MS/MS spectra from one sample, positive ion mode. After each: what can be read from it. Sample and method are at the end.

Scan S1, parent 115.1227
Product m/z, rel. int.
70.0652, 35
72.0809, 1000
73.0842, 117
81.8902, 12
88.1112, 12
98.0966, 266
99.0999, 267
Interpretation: Ion formula C6H15N2+; adduct and structure open. Confidence 1.00. RT = 617 s

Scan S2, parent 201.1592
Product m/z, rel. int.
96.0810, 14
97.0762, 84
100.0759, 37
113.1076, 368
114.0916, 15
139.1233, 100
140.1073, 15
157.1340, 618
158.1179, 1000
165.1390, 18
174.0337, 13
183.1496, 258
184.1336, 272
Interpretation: Ion formula C10H21N2O2+; adduct and structure open. Confidence 0.99. RT = 634 s

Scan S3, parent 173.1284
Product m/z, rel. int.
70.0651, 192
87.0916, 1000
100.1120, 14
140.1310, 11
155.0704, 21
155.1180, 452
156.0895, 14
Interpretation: Likely formula C8H16N2O2 ([M+H]+, ion C8H17N2O2+). Confidence 0.92. RT = 675 s

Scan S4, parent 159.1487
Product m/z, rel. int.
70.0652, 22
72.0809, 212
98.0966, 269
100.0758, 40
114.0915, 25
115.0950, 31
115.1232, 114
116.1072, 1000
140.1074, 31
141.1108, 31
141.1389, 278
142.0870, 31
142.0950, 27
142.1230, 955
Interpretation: Likely formula C8H18N2O ([M+H]+, ion C8H19N2O+). Confidence 0.93. RT = 601 s

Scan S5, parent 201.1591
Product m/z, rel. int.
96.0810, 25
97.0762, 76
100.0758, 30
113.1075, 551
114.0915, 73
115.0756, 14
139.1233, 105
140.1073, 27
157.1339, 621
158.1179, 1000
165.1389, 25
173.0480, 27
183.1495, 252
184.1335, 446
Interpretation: Ion formula C10H21N2O2+; adduct and structure open. Confidence 0.99. RT = 602 s

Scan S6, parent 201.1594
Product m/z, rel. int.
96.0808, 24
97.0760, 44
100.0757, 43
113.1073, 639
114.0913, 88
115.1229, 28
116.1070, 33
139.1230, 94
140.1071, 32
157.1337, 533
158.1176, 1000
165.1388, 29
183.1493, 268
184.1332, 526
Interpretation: Ion formula C10H21N2O2+; adduct and structure open. Confidence 0.99. RT = 700 s

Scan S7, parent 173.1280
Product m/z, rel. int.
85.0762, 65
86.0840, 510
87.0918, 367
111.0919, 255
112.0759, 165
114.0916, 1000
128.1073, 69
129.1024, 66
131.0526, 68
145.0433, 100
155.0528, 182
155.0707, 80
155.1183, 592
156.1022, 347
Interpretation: Ion formula C8H17N2O2+; adduct and structure open. Confidence 0.93. RT = 593 s

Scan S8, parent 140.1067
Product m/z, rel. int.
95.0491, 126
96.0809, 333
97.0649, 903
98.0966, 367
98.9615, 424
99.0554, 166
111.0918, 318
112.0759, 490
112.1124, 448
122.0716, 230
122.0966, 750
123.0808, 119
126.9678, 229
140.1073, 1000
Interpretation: Ion formula C8H14NO+; adduct and structure open. Confidence 0.99. RT = 658 s

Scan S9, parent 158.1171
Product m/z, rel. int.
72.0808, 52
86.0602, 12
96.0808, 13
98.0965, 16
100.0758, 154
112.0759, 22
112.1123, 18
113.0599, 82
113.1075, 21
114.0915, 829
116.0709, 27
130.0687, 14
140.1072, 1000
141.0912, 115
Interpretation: Likely formula C8H15NO2 ([M+H]+, ion C8H16NO2+). Confidence 0.87. RT = 640 s

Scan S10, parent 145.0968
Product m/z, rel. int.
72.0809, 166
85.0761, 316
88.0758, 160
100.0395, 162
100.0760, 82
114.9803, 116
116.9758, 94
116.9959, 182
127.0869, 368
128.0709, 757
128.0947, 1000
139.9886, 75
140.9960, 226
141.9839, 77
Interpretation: Ion formula C6H13N2O2+; adduct and structure open. Confidence 0.97. RT = 659 s

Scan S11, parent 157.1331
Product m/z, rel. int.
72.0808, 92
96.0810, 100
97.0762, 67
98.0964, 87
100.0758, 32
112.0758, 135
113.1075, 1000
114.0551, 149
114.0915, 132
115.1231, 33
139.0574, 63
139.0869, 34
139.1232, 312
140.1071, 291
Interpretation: Likely formula C8H16N2O ([M+H]+, ion C8H17N2O+). Confidence 0.83. RT = 655 s

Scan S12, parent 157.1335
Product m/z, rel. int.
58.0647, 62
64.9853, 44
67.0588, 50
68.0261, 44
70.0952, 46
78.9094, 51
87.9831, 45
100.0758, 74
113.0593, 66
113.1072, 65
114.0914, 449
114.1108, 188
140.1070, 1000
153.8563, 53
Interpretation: Ion formula C8H17N2O+; adduct and structure open. Confidence 0.99. RT = 690 s

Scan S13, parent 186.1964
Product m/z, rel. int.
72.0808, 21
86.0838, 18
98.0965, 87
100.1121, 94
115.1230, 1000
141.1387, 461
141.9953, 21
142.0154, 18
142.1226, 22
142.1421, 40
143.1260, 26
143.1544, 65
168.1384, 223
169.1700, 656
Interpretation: Likely formula C10H23N3 ([M+H]+, ion C10H24N3+). Confidence 0.96. RT = 684 s

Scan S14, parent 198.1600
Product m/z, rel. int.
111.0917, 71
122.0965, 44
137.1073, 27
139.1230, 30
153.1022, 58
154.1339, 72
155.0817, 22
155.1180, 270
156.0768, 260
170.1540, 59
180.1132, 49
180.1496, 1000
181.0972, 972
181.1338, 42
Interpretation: Ion formula C10H20N3O+; adduct and structure open. Confidence 0.96. RT = 708 s

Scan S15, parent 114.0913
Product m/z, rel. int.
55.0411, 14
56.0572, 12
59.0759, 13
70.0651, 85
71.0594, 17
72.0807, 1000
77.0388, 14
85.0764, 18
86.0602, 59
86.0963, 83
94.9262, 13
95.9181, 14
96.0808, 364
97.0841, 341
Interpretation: Likely formula C6H11NO ([M+H]+, ion C6H12NO+). Confidence 0.97. RT = 712 s

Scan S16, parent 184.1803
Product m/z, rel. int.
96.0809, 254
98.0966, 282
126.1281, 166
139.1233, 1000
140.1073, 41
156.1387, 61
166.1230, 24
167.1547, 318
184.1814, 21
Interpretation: Likely formula C10H21N3 ([M+H]+, ion C10H22N3+). Confidence 0.72. RT = 643 s

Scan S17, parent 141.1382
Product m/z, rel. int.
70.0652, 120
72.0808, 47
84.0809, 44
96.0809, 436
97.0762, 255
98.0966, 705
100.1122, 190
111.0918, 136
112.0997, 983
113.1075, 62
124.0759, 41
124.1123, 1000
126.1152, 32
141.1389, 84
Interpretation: Likely formula C8H16N2 ([M+H]+, ion C8H17N2+). Confidence 0.98. RT = 652 s

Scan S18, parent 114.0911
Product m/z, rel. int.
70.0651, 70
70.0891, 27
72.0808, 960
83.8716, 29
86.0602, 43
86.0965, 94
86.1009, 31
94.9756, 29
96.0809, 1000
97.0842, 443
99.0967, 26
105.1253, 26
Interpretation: Likely formula C6H11NO ([M+H]+, ion C6H12NO+). Confidence 0.95. RT = 574 s

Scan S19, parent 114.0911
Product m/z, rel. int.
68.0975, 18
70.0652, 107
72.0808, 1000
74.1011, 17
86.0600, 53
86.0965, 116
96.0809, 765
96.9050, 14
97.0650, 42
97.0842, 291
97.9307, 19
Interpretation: Ion formula C6H12NO+; adduct and structure open. Confidence 1.00. RT = 605 s

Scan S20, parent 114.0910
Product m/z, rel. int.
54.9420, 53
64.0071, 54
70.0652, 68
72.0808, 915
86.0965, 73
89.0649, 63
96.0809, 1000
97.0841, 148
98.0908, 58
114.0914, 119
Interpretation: Ion formula C6H12NO+; adduct and structure open. Confidence 1.00. RT = 641 s

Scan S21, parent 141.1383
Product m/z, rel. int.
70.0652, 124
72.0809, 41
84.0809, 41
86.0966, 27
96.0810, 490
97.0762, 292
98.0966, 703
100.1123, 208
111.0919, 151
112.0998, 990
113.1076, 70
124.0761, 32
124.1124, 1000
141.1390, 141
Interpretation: Likely formula C8H16N2 ([M+H]+, ion C8H17N2+). Confidence 0.98. RT = 619 s

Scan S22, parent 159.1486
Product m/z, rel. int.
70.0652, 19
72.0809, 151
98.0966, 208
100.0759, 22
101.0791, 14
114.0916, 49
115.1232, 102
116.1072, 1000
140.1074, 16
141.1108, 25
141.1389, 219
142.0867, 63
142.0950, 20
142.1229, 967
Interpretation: Likely formula C8H18N2O ([M+H]+, ion C8H19N2O+). Confidence 0.87. RT = 669 s

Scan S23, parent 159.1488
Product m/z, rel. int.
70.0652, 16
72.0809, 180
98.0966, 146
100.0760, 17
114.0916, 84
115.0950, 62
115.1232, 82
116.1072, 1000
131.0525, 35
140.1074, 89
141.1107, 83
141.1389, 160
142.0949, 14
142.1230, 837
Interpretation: Likely formula C8H18N2O ([M+H]+, ion C8H19N2O+). Confidence 0.93. RT = 634 s

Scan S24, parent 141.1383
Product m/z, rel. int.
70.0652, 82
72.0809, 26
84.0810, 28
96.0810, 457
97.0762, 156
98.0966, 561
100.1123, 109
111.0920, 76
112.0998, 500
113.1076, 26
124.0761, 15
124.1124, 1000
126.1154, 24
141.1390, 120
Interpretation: Ion formula C8H17N2+; adduct and structure open. Confidence 1.00. RT = 586 s

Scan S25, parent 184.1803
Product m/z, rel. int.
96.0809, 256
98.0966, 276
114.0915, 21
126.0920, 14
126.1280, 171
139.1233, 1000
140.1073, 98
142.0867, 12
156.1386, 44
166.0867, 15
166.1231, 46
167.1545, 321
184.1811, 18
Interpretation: Ion formula C10H22N3+; adduct and structure open. Confidence 1.00. RT = 583 s

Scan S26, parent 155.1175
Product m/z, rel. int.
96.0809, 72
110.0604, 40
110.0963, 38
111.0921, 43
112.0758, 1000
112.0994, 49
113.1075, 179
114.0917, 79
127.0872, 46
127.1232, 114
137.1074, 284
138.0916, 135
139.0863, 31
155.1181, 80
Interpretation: Ion formula C8H15N2O+; adduct and structure open. Confidence 1.00. RT = 664 s

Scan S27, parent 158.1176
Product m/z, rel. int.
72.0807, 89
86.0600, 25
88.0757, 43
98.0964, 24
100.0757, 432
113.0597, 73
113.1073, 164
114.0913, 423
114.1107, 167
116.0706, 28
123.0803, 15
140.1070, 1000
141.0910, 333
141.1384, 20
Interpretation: Likely formula C8H15NO2 ([M+H]+, ion C8H16NO2+). Confidence 0.88. RT = 726 s

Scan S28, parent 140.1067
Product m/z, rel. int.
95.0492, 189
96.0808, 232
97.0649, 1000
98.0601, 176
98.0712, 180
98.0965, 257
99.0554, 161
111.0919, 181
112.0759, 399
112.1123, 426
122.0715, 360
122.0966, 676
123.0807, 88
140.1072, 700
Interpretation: Ion formula C8H14NO+; adduct and structure open. Confidence 0.99. RT = 622 s

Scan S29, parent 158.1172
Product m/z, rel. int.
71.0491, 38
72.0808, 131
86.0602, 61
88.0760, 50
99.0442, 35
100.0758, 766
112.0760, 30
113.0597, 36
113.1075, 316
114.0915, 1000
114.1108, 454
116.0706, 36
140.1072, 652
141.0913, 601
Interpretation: Ion formula C8H16NO2+; adduct and structure open. Confidence 1.00. RT = 606 s

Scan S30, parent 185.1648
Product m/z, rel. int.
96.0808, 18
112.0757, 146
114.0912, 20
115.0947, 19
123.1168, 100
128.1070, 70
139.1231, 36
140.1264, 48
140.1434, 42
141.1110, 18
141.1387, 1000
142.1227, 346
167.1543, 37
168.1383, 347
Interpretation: Ion formula C10H21N2O+; adduct and structure open. Confidence 0.99. RT = 719 s

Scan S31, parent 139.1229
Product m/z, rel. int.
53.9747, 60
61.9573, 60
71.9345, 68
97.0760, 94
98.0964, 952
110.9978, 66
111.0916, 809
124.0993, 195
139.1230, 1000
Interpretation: Ion formula C8H15N2+; adduct and structure open. Confidence 1.00. RT = 720 s

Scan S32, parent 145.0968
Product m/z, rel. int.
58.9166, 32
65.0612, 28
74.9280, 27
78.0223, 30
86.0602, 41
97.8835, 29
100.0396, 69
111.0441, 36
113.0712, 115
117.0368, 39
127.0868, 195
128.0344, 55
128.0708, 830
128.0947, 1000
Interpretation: Ion formula C6H13N2O2+; adduct and structure open. Confidence 1.00. RT = 626 s

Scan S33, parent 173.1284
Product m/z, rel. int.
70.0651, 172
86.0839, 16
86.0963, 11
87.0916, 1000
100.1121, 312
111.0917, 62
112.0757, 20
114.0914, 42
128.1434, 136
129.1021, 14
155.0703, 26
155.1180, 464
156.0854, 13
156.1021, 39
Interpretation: Likely formula C8H16N2O2 ([M+H]+, ion C8H17N2O2+). Confidence 0.93. RT = 707 s

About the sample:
Source given for the study: environmental samples
MS platform: LTQ Orbitrap Velos Pro
Run details: microcosm type: abiotic; treatment: DBNPA biocide; setting: West Elk stream; material: stream water; time: day 7; health: hydraulic fracturing unimpacted
Study: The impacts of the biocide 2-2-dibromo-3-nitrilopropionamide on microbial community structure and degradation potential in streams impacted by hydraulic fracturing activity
